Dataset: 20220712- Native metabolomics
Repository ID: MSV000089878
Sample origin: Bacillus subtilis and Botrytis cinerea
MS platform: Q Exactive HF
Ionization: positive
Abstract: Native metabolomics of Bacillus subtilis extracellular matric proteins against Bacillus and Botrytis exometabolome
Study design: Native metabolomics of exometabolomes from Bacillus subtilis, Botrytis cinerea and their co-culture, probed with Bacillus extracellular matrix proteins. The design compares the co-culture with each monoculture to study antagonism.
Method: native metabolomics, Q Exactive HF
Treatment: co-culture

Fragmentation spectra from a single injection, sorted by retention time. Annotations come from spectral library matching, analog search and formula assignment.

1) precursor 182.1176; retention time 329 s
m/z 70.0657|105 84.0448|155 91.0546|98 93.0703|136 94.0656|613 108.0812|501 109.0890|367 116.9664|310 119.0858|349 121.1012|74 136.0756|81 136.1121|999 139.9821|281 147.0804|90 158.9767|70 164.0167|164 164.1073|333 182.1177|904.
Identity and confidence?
Composition C10H16NO2+; not identified further. Estimated probability 1.00.

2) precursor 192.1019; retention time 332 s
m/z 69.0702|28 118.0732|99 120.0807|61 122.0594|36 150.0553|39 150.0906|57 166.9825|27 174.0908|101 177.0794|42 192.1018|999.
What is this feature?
Main product ions: 174.0908 C11H12NO+, 150.0553 C8H8NO2+, 120.0807 C8H10N+. Composition C11H14NO2+; not identified further. Estimated probability 0.93.

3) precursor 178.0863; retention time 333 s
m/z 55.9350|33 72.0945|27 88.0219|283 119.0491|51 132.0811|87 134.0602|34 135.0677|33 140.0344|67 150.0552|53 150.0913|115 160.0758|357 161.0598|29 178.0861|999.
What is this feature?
Composition C10H12NO2+; not identified further. Estimated probability 0.99.

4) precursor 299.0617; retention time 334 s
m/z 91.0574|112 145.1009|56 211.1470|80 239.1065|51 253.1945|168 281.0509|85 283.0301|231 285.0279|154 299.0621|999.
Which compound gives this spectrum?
Not annotated.

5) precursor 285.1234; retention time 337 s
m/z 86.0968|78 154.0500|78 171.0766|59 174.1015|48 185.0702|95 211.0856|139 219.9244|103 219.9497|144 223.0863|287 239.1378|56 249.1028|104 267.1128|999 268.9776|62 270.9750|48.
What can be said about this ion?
Peaks explained: 267.1128 C16H15N2O2+, 223.0863 C14H11N2O+. Likely formula C16H16N2O3 ([M+H]+, ion C16H17N2O3+). Estimated probability 0.96.
Structure candidates for C16H16N2O3 [M+H]+, most likely first: Fusarindole D, O=C(CCC(O)CO)c1nccc2c1[nH]c1ccccc12 24%; Fusarindole E, O=C(c1nccc2c1[nH]c1ccccc12)C(O)CCCO 6%; O=C(CCCC(O)O)c1nccc2c1[nH]c1ccccc12 (in silico) 4%; O=C(CCCCO)c1nccc2c1[nH]c1ccc(O)cc12 4%; other 62%

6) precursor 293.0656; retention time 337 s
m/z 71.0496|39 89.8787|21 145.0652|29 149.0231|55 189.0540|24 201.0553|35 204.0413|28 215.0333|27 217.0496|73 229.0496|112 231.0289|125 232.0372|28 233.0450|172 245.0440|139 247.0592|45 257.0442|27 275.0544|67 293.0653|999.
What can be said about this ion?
Likely formula C14H12O7 ([M+H]+, ion C14H13O7+). Estimated probability 0.93.

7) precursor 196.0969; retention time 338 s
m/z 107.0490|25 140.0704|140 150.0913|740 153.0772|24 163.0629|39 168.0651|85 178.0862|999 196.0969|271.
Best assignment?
Composition C10H14NO3+; not identified further. Estimated probability 1.00.

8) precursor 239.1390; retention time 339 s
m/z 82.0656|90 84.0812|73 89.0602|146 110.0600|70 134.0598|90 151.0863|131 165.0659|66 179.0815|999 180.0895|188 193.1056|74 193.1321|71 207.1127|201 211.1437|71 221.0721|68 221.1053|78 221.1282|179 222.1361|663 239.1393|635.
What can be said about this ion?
Fragment formulas: 221.1282 C12H17N2O2+, 207.1127 C11H15N2O2+, 179.0815 C9H11N2O2+, 151.0863 C8H11N2O+, 134.0598 C8H8NO+, 82.0656 C5H8N+. Likely formula C12H18N2O3 ([M+H]+, ion C12H19N2O3+). Estimated probability 0.87.
Structure candidates for C12H18N2O3 [M+H]+, most likely first: Flutimide, CC(C)C=C1N=C(CC(C)C)C(=O)N(O)C1=O 30%; CC(C)C=c1[nH]c(=O)c(=CC(C)C)n(O)c1=O (in silico) 3%; other 67%

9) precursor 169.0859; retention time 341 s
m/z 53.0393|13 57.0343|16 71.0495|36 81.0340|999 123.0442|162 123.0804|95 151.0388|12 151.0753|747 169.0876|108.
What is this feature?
Main product ions: 151.0753 C9H11O2+, 123.0442 C7H7O2+, 81.0340 C5H5O+. Likely formula C9H12O3 ([M+H]+, ion C9H13O3+). Estimated probability 0.99.
Structure candidates for C9H12O3 [M+H]+, most likely first: Furfuryl butyrate, CCCC(=O)OCc1ccco1 34%; other 66%

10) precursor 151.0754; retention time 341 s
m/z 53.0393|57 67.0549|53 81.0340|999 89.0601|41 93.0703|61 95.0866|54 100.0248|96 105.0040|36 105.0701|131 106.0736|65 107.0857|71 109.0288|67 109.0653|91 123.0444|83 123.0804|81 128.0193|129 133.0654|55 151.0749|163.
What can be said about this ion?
Fragments: 105.0701 C8H9+, 81.0340 C5H5O+. Composition C9H11O2+; not identified further. Estimated probability 1.00.

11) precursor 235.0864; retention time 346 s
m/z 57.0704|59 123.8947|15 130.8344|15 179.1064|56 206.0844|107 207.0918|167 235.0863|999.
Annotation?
Composition C15H11N2O+; not identified further. Estimated probability 1.00.

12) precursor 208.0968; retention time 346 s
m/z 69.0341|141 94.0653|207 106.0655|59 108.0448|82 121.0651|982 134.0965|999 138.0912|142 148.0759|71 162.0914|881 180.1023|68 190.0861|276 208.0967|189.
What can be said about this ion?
Composition C11H14NO3+; not identified further. Estimated probability 0.99.
Structure candidates for C11H13NO3 [M+H]+, most likely first: CC(C)C1C(=O)OCc2ccc(C=O)n21 24%; other 76%

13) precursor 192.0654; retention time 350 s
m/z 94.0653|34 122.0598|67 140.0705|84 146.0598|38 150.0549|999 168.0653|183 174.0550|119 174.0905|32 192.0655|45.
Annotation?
Composition C10H10NO3+; not identified further. Estimated probability 1.00.

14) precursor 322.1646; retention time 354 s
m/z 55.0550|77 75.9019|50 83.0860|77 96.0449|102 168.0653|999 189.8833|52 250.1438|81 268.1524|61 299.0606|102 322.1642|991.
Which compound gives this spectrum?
Composition C17H24NO5+; not identified further. Class: Carboxylic acids and derivatives. Estimated probability 0.96.

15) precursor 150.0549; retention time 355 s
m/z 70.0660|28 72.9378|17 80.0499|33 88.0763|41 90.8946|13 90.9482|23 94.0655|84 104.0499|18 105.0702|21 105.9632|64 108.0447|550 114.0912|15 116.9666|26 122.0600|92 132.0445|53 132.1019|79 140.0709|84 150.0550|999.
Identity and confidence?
Peaks explained: 122.0600 C7H8NO+, 108.0447 C6H6NO+. Composition C8H8NO2+; not identified further. Estimated probability 1.00.

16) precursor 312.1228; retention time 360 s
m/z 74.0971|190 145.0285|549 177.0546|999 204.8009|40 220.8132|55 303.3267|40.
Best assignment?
Fragment formulas: 177.0546 C10H9O3+, 145.0285 C9H5O2+. Composition C18H18NO4+; not identified further. Estimated probability 0.99.

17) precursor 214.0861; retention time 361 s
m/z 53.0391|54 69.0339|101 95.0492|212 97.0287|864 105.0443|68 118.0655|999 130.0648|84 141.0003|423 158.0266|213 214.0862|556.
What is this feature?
Assigned ions: 118.0655 C8H8N+, 97.0287 C5H5O2+, 95.0492 C6H7O+, 69.0339 C4H5O+. Composition C13H12NO2+; not identified further. Estimated probability 0.99.

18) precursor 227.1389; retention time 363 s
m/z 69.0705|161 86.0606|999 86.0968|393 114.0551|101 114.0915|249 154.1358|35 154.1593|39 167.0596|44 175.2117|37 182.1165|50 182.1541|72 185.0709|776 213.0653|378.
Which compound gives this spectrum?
Likely formula C11H18N2O3 ([M+H]+, ion C11H19N2O3+). Class: Carboxylic acids and derivatives. Estimated probability 0.90.

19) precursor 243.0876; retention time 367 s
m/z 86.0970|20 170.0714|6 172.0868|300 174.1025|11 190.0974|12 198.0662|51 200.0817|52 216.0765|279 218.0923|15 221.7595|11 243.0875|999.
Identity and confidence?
Level 2: lumichrome | C12H10N4O2 | [M+H]+ | c1c(C)c(C)cc2nc3nc(O)nc(O)c3nc12. (Organoheterocyclic compounds / Pteridines and derivatives)

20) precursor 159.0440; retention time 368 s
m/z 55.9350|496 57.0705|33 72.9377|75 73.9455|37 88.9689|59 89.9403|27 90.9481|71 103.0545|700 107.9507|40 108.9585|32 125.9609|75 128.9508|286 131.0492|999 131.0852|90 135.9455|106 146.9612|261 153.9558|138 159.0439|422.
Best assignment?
Composition C10H7O2+; not identified further. Estimated probability 1.00.
Structure candidates for C10H6O2 [M+H]+, most likely first: 1,2-Naphthoquinone, O=C1C=Cc2ccccc2C1=O 21%; 1,4-Naphthoquinone, O=C1C=CC(=O)c2ccccc21 7%; 3-methylideneindene-1,2-dione, C=C1C(=O)C(=O)c2ccccc21 5%; other 67%

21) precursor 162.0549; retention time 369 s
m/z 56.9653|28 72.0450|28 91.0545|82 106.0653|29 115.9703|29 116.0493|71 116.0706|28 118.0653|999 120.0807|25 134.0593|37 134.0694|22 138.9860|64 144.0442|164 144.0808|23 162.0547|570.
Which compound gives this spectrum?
Losses: H2O (water) to 144.0442, CO2 (carbon dioxide) to 118.0653. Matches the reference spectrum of Indole-3-carboxylic acid. Formula C9H7NO2, ion [M+H]+, structure c12ccccc1c(C(=O)O)c[nH]2. Compound class: Indoles and derivatives.

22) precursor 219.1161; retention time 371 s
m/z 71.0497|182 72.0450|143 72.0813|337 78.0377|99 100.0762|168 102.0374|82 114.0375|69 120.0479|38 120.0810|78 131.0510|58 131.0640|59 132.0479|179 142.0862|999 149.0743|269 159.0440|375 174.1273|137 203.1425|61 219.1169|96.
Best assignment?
Likely formula C9H18N2O2S ([M+H]+, ion C9H19N2O2S+). Class: Carboxylic acids and derivatives. Estimated probability 0.96.
Structure candidates for C9H18N2O2S [M+H]+, most likely first: CC(C)C(=O)NCCC(=O)NCCS (in silico) 16%; N-[3-oxo-3-(2-sulfanylethylamino)propyl]butanamide, CCCC(=O)NCCC(=O)NCCS 8%; other 76%

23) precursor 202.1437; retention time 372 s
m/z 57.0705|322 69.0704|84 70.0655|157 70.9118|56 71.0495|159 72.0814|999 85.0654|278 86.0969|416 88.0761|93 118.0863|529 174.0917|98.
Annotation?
Main product ions: 118.0863 C5H12NO2+, 86.0969 C5H12N+, 85.0654 C5H9O+, 72.0814 C4H10N+, 71.0495 C4H7O+, 57.0705 C4H9+. Likely formula C10H19NO3 ([M+H]+, ion C10H20NO3+). Class: Carboxylic acids and derivatives. Estimated probability 0.94.
Structure candidates for C10H19NO3 [M+H]+, most likely first: 3-methyl-2-(2-methylbutanoylamino)butanoic acid, CCC(C)C(=O)NC(C(=O)O)C(C)C (in silico) 7%; CC(C)CC(=O)NC(C(=O)O)C(C)C 4%; other 89%

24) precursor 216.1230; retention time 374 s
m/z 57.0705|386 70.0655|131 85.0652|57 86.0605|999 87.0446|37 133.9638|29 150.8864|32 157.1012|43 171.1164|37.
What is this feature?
Likely formula C10H17NO4 ([M+H]+, ion C10H18NO4+). Class: Carboxylic acids and derivatives. Estimated probability 0.98.
Structure candidates for C10H17NO4 [M+H]+, most likely first: CC(C)CC(=O)C(=O)NCCCC(=O)O (in silico) 9%; CCC(C)C(=O)C(=O)NCCCC(=O)O (in silico) 7%; other 84%

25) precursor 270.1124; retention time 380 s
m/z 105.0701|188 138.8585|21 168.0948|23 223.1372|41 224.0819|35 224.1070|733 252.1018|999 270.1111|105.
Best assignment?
Main product ions: 252.1018 C16H14NO2+, 224.1070 C15H14NO+, 105.0701 C8H9+. Likely formula C16H15NO3 ([M+H]+, ion C16H16NO3+). Estimated probability 0.98.

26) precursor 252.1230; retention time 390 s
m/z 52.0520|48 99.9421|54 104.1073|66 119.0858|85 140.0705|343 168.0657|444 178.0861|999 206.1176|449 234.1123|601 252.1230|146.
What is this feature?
Main product ions: 234.1123 C13H16NO3+, 206.1176 C12H16NO2+, 178.0861 C10H12NO2+, 168.0657 C8H10NO3+, 140.0705 C7H10NO2+, 119.0858 C9H11+. Composition C13H18NO4+; not identified further. Estimated probability 1.00.

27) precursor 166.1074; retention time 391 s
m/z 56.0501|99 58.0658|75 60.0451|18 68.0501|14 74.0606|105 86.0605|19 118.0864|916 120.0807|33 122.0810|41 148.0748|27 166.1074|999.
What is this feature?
Composition C6H16NO4+; not identified further. Class: Organonitrogen compounds. Estimated probability 1.00.

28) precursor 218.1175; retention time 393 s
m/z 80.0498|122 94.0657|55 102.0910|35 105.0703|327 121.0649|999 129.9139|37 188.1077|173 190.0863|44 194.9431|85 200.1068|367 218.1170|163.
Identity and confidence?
Likely formula C13H15NO2 ([M+H]+, ion C13H16NO2+). Estimated probability 0.88.
Structure candidates for C13H15NO2 [M+H]+, most likely first: OCc1cccn1CCc1ccc(O)cc1 (in silico) 14%; [4-[[3-(hydroxymethyl)pyrrol-1-yl]methyl]phenyl]methanol, OCc1ccc(Cn2ccc(CO)c2)cc1 5%; other 81%

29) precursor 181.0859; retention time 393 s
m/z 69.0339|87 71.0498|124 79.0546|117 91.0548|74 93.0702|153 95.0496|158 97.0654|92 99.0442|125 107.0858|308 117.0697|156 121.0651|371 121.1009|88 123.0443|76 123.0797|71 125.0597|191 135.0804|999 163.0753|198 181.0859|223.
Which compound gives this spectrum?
Composition C10H13O3+; not identified further. Estimated probability 1.00.
